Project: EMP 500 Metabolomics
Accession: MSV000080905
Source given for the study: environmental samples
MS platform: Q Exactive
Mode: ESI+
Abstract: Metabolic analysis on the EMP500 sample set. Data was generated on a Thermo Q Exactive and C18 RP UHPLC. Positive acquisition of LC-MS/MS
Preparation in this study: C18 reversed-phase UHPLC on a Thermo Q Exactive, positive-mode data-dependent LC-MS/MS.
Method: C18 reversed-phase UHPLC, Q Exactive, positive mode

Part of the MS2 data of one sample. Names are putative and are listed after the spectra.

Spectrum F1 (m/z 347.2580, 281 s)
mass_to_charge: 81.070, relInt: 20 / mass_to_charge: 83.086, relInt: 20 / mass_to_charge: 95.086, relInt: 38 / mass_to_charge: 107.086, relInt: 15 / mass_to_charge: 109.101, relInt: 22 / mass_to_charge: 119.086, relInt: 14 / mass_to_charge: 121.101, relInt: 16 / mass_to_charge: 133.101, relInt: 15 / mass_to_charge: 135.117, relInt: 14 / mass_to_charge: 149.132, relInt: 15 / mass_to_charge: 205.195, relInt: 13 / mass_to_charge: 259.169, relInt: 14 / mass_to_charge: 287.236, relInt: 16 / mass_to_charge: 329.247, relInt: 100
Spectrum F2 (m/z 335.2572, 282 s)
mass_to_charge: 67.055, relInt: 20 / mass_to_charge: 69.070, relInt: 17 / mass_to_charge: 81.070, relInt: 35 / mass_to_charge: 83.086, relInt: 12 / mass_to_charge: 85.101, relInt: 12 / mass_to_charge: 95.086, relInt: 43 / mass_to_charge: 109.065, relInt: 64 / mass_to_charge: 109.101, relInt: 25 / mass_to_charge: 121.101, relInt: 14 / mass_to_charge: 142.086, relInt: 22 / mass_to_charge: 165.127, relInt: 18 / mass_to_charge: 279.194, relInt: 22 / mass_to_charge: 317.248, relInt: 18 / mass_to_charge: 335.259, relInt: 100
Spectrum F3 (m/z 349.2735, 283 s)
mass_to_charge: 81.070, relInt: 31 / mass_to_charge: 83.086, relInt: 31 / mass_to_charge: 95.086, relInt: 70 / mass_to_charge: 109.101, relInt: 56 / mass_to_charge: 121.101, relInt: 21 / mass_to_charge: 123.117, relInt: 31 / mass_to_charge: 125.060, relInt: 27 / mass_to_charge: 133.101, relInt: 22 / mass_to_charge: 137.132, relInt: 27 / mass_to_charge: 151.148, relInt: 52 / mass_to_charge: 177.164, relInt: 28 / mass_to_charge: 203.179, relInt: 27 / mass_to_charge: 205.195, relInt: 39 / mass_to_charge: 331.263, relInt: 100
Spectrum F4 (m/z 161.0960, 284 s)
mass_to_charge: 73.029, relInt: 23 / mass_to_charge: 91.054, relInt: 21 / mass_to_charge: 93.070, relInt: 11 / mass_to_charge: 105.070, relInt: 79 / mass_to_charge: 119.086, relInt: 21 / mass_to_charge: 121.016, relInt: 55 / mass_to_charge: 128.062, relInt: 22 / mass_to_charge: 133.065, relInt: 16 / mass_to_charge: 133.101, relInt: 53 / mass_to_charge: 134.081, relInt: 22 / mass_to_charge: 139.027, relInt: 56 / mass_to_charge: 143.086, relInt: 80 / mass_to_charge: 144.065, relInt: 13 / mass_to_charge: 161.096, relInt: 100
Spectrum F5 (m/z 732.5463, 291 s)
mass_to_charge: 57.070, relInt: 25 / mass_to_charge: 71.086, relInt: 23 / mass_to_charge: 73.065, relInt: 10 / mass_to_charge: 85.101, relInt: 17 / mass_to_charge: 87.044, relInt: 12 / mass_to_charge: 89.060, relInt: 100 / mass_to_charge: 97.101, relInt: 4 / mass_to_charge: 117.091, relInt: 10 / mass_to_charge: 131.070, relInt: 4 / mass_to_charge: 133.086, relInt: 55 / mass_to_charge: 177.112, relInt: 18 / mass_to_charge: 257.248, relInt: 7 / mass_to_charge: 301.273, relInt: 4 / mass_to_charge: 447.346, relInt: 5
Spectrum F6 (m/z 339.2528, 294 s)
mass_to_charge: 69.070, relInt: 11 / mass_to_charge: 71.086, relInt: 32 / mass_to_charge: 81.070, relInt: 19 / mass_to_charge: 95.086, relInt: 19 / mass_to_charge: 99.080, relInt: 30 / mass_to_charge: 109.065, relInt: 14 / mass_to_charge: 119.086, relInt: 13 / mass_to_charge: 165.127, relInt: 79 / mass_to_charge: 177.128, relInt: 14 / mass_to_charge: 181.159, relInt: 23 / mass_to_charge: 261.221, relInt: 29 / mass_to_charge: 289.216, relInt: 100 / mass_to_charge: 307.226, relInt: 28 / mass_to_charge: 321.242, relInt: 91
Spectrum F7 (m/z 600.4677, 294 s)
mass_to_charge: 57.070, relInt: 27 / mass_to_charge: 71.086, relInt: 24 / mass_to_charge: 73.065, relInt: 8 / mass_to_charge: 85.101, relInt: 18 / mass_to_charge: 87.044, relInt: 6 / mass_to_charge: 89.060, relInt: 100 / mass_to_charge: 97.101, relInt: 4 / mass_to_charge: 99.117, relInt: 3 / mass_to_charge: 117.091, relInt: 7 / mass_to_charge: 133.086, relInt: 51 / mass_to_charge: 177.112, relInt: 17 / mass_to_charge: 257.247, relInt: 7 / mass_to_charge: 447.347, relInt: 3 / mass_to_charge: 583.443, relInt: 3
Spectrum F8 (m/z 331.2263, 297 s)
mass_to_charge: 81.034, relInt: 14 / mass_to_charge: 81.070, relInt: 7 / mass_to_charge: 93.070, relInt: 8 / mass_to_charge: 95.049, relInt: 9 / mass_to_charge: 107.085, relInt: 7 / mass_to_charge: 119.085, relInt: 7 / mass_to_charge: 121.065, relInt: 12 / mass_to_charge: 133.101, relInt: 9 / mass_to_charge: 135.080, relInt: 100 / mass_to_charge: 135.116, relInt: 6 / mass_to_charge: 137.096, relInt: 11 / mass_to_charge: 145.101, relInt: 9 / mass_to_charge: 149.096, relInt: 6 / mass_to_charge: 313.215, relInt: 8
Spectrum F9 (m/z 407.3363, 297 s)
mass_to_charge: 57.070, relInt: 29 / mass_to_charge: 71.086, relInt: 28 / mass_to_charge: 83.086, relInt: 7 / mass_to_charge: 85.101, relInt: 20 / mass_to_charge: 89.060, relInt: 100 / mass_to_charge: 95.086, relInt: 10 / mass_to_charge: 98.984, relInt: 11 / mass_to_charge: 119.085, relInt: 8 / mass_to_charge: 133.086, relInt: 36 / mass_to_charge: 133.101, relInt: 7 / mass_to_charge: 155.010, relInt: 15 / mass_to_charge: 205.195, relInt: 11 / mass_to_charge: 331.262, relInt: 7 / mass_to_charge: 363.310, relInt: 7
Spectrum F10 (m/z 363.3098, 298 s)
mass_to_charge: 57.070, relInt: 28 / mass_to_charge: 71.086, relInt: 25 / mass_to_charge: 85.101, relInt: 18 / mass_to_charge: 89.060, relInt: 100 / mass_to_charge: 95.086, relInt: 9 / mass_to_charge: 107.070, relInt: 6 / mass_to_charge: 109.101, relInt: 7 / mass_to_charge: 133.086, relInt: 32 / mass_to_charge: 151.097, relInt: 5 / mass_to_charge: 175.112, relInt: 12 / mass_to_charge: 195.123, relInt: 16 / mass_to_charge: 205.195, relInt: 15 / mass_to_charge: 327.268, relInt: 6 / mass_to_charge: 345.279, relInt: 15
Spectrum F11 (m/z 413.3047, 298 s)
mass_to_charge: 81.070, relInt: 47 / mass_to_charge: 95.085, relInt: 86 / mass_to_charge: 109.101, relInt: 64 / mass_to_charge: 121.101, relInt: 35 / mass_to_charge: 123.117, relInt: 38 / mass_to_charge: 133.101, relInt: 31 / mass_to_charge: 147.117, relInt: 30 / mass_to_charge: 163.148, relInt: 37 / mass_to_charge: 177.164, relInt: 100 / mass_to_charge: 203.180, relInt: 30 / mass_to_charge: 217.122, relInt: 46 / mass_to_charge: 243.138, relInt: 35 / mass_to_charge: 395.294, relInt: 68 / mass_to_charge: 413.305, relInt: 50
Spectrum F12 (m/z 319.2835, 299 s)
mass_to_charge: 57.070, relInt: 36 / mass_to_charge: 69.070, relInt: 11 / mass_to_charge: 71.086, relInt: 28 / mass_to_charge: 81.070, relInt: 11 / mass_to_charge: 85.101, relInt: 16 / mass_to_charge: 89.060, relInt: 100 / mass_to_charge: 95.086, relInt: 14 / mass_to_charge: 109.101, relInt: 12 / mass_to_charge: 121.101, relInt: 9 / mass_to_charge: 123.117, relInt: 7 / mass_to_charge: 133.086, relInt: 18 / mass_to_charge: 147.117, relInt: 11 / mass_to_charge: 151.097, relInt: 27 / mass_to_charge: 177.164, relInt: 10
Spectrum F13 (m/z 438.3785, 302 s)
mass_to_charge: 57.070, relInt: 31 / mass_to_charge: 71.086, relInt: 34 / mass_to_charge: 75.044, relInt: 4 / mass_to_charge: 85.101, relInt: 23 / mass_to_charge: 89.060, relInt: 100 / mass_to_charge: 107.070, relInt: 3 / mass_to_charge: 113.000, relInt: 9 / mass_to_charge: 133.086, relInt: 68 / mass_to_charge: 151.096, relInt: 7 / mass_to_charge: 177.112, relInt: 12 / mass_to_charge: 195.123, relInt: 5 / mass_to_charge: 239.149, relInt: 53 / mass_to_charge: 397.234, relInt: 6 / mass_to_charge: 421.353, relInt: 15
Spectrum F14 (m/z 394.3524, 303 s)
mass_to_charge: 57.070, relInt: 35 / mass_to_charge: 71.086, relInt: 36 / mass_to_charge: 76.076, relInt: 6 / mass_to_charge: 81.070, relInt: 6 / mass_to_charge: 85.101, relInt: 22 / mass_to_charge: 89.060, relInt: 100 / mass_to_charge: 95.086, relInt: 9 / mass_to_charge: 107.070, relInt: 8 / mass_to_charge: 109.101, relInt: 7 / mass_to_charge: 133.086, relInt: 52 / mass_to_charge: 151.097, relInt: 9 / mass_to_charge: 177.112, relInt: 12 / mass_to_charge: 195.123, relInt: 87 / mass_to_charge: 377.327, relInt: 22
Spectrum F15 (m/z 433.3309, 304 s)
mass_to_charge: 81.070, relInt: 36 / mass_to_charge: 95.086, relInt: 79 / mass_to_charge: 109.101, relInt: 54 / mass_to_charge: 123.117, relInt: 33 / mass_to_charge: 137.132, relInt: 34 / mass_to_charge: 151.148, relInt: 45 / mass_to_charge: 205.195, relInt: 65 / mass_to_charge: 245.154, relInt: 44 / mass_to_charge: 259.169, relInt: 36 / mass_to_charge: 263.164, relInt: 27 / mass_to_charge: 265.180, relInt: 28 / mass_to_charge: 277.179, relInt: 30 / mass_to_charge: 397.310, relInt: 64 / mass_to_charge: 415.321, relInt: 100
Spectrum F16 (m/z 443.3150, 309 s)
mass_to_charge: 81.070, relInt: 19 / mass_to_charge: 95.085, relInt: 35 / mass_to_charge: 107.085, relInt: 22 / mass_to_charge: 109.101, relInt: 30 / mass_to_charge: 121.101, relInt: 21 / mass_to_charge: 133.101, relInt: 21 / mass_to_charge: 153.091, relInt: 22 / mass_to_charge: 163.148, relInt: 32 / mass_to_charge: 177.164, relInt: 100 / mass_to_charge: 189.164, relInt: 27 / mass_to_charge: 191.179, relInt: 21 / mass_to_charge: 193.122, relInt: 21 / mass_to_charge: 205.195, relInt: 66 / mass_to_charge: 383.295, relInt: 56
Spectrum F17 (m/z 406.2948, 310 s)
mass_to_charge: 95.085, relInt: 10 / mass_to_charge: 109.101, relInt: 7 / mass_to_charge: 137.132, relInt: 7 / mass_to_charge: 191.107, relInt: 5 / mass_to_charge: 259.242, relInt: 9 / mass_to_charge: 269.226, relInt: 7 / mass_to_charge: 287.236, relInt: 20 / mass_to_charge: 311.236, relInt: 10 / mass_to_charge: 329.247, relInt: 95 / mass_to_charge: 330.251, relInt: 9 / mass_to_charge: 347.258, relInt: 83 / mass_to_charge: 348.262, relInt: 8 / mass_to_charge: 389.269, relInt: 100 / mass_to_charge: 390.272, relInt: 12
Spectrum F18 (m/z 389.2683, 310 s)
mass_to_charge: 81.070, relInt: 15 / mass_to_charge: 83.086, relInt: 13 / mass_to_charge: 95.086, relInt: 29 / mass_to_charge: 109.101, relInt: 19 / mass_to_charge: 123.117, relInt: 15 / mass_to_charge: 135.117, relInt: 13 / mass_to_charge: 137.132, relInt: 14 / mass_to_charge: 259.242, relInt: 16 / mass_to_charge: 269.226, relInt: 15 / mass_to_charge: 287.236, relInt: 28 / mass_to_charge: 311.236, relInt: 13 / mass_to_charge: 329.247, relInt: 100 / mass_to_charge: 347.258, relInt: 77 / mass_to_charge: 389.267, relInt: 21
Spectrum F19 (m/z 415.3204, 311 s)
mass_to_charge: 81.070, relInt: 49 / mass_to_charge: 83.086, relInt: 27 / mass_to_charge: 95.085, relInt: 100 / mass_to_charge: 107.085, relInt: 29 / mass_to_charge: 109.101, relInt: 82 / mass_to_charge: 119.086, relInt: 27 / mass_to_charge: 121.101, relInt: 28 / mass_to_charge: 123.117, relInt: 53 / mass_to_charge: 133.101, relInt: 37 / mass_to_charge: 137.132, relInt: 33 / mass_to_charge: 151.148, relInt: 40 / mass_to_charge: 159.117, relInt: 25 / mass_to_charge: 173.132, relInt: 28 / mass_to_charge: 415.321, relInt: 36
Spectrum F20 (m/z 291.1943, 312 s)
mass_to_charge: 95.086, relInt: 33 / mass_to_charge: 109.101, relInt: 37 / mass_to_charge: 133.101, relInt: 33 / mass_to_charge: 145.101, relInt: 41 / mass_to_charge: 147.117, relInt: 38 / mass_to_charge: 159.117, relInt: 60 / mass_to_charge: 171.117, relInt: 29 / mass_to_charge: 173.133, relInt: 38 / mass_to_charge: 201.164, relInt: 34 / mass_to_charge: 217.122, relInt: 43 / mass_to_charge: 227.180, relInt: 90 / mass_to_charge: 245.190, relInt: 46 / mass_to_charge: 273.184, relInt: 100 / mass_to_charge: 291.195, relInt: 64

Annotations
F1 (347.2580): Ion formula C22H35O3+; adduct and structure open. Estimated probability 1.00.
Fragment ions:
329.247 C22H33O2+ (H2O lost)
287.236 C20H31O+ (C2H4O2 lost)
259.169 C17H23O2+ (C5H12O lost)
205.195 C15H25+
149.132 C11H17+
135.117 C10H15+
133.101 C10H13+
121.101 C9H13+
119.086 C9H11+
109.101 C8H13+
107.086 C8H11+
95.086 C7H11+
83.086 C6H11+
81.070 C6H9+
F2 (335.2572): Ion formula C21H35O3+; adduct and structure open. Estimated probability 1.00.
Fragment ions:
335.259 C21H35O3+ (precursor)
317.248 C21H33O2+ (H2O lost)
279.194 C17H27O3+ (C4H8 lost)
165.127 C11H17O+
121.101 C9H13+
109.101 C8H13+
109.065 C7H9O+
95.086 C7H11+
85.101 C6H13+
83.086 C6H11+
81.070 C6H9+
69.070 C5H9+
67.055 C5H7+
F3 (349.2735): Likely formula C22H36O3 ([M+H]+, ion C22H37O3+).
Fragment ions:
331.263 C22H35O2+ (H2O lost)
205.195 C15H25+
203.179 C15H23+
177.164 C13H21+
151.148 C11H19+
137.132 C10H17+
133.101 C10H13+
125.060 C7H9O2+
123.117 C9H15+
121.101 C9H13+
109.101 C8H13+
95.086 C7H11+
83.086 C6H11+
81.070 C6H9+
F4 (161.0960): Ion formula C11H13O+; adduct and structure open.
Fragment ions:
161.096 C11H13O+ (precursor)
143.086 C11H11+ (H2O lost)
133.101 C10H13+ (CO lost)
133.065 C9H9O+ (C2H4 lost)
128.062 C10H8+•
119.086 C9H11+ (C2H2O lost)
105.070 C8H9+ (C3H4O lost)
93.070 C7H9+ (C4H4O lost)
91.054 C7H7+ (C4H6O lost)
F5 (732.5463): Likely formula C36H74O13 ([M+NH4]+, ion C36H78NO13+). Class: Organooxygen compounds.
Fragment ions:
257.248 C16H33O2+
177.112 C8H17O4+
133.086 C6H13O3+
117.091 C6H13O2+
97.101 C7H13+
89.060 C4H9O2+
87.044 C4H7O2+
85.101 C6H13+
73.065 C4H9O+
71.086 C5H11+
57.070 C4H9+
Structure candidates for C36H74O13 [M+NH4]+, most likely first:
CCCCCCCCCCCCOCCOCCOCCOCCOCCOCCOCCOCCOCCOCCOCCOCCO: 46%
none of these: 54%
F6 (339.2528): Likely formula C20H34O4 ([M+H]+, ion C20H35O4+). Estimated probability 0.98.
Fragment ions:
321.242 C20H33O3+ (H2O lost)
307.226 C19H31O3+ (CH4O lost)
289.216 C19H29O2+ (CH6O2 lost)
261.221 C18H29O+ (C2H6O3 lost)
181.159 C12H21O+
177.128 C12H17O+
165.127 C11H17O+
119.086 C9H11+
109.065 C7H9O+
99.080 C6H11O+
95.086 C7H11+
81.070 C6H9+
71.086 C5H11+
69.070 C5H9+
F7 (600.4677): C30H62O10, seen as [M+NH4]+. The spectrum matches Polidocanol, CCCCCCCCCCCCOCCOCCOCCOCCOCCOCCOCCOCCOCCO (MSI level 2). Branching and double-bond position are not determined by this spectrum. (Organooxygen compounds).
Fragment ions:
583.443 C30H63O10+ (NH3 lost)
257.247 C16H33O2+
177.112 C8H17O4+
133.086 C6H13O3+
117.091 C6H13O2+
99.117 C7H15+
97.101 C7H13+
89.060 C4H9O2+
87.044 C4H7O2+
85.101 C6H13+
73.065 C4H9O+
71.086 C5H11+
57.070 C4H9+
F8 (331.2263): Ion formula C21H31O3+; adduct and structure open.
Fragment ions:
313.215 C21H29O2+ (H2O lost)
149.096 C10H13O+
145.101 C11H13+
137.096 C9H13O+
135.116 C10H15+
135.080 C9H11O+
133.101 C10H13+
121.065 C8H9O+
119.085 C9H11+
107.085 C8H11+
95.049 C6H7O+
93.070 C7H9+
81.070 C6H9+
81.034 C5H5O+
F9 (407.3363): Tentative: Laureth-5 (C22H46O6, [M+H]+), CCCCCCCCCCCCOCCOCCOCCOCCOCCO, or a close isomer. The spectrum does not place double bonds or branches. Class: Organic oxygen compounds > Organooxygen compounds.
Fragment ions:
85.101 C6H13+
83.086 C6H11+
71.086 C5H11+
57.070 C4H9+
F10 (363.3098): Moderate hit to 3,6,9,12-Tetraoxatetracosan-1-ol, CCCCCCCCCCCCOCCOCCOCCOCCO; C20H42O5 as [M+H]+. The formula is firmer than the structure. The spectrum does not place double bonds or branches.
Fragment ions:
195.123 C8H19O5+
151.097 C6H15O4+
107.070 C4H11O3+
85.101 C6H13+
71.086 C5H11+
57.070 C4H9+
F11 (413.3047): Ion formula C27H41O3+; adduct and structure open.
Fragment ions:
413.305 C27H41O3+ (precursor)
395.294 C27H39O2+ (H2O lost)
243.138 C16H19O2+
217.122 C14H17O2+
203.180 C15H23+
177.164 C13H21+
163.148 C12H19+
147.117 C11H15+
133.101 C10H13+
123.117 C9H15+
121.101 C9H13+
109.101 C8H13+
95.085 C7H11+
81.070 C6H9+
F12 (319.2835): C18H38O4, [M+H]+: Triethylene Glycol Monododecyl Ether or an isomer (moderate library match). CCCCCCCCCCCCOCCOCCOCCO Branching and double-bond position are not determined by this spectrum.
Fragment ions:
151.097 C6H15O4+
85.101 C6H13+
71.086 C5H11+
57.070 C4H9+
F13 (438.3785): Likely formula C23H48O6 ([M+NH4]+, ion C23H52NO6+). Class: Organooxygen compounds. Estimated probability 0.98.
Fragment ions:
421.353 C23H49O6+ (NH3 lost)
239.149 C10H23O6+
195.123 C8H19O5+
151.096 C6H15O4+
85.101 C6H13+
75.044 C3H7O2+
71.086 C5H11+
57.070 C4H9+
Structure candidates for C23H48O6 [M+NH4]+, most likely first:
2-[2-[2-[2-(2-tridecoxyethoxy)ethoxy]ethoxy]ethoxy]ethanol, CCCCCCCCCCCCCOCCOCCOCCOCCOCCO: 30%
none of these: 70%
F14 (394.3524): Likely formula C21H44O5 ([M+NH4]+, ion C21H48NO5+). Class: Organooxygen compounds. Estimated probability 0.97.
Fragment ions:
377.327 C21H45O5+ (NH3 lost)
195.123 C8H19O5+
151.097 C6H15O4+
109.101 C8H13+
107.070 C4H11O3+
95.086 C7H11+
85.101 C6H13+
81.070 C6H9+
71.086 C5H11+
57.070 C4H9+
Structure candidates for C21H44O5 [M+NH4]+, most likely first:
2-[2-[2-(2-tridecoxyethoxy)ethoxy]ethoxy]ethanol, CCCCCCCCCCCCCOCCOCCOCCOCCO: 30%
2-[2-[2-[2-(11-methyldodecoxy)ethoxy]ethoxy]ethoxy]ethanol, CC(C)CCCCCCCCCCOCCOCCOCCOCCO: 5%
none of these: 65%
F15 (433.3309): Ion formula C27H45O4+; adduct and structure open. Estimated probability 1.00.
Fragment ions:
415.321 C27H43O3+ (H2O lost)
397.310 C27H41O2+ (2 H2O lost)
277.179 C17H25O3+
265.180 C16H25O3+
263.164 C16H23O3+
259.169 C17H23O2+
245.154 C16H21O2+
205.195 C15H25+
151.148 C11H19+
137.132 C10H17+
123.117 C9H15+
109.101 C8H13+
95.086 C7H11+
81.070 C6H9+
F16 (443.3150): Ion formula C28H43O4+; adduct and structure open. Estimated probability 1.00.
Fragment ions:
383.295 C26H39O2+ (C2H4O2 lost)
205.195 C15H25+
193.122 C12H17O2+
191.179 C14H23+
189.164 C14H21+
177.164 C13H21+
163.148 C12H19+
153.091 C9H13O2+
133.101 C10H13+
121.101 C9H13+
109.101 C8H13+
107.085 C8H11+
95.085 C7H11+
81.070 C6H9+
F17 (406.2948): Ion formula C24H40NO4+; adduct and structure open.
Fragment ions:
389.269 C24H37O4+ (NH3 lost)
347.258 C22H35O3+ (C2H5NO lost)
329.247 C22H33O2+ (C2H7NO2 lost)
311.236 C22H31O+ (C2H9NO3 lost)
287.236 C20H31O+
269.226 C20H29+
259.242 C19H31+
191.107 C12H15O2+
137.132 C10H17+
109.101 C8H13+
95.085 C7H11+
F18 (389.2683): Ion formula C24H37O4+; adduct and structure open. Estimated probability 1.00.
Fragment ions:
389.267 C24H37O4+ (precursor)
347.258 C22H35O3+ (C2H2O lost)
329.247 C22H33O2+ (C2H4O2 lost)
311.236 C22H31O+ (C2H6O3 lost)
287.236 C20H31O+
269.226 C20H29+
259.242 C19H31+
137.132 C10H17+
135.117 C10H15+
123.117 C9H15+
109.101 C8H13+
95.086 C7H11+
83.086 C6H11+
81.070 C6H9+
F19 (415.3204): Ion formula C27H43O3+; adduct and structure open. Estimated probability 1.00.
Fragment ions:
415.321 C27H43O3+ (precursor)
173.132 C13H17+
159.117 C12H15+
151.148 C11H19+
137.132 C10H17+
133.101 C10H13+
123.117 C9H15+
121.101 C9H13+
119.086 C9H11+
109.101 C8H13+
107.085 C8H11+
95.085 C7H11+
83.086 C6H11+
81.070 C6H9+
F20 (291.1943): Likely formula C18H26O3 ([M+H]+, ion C18H27O3+).
Fragment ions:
291.195 C18H27O3+ (precursor)
273.184 C18H25O2+ (H2O lost)
245.190 C17H25O+ (CH2O2 lost)
227.180 C17H23+ (CH2O2 + H2O lost)
217.122 C14H17O2+ (C4H10O lost)
201.164 C15H21+ (C3H6O3 lost)
173.133 C13H17+
171.117 C13H15+
159.117 C12H15+
147.117 C11H15+
145.101 C11H13+
133.101 C10H13+
109.101 C8H13+
95.086 C7H11+
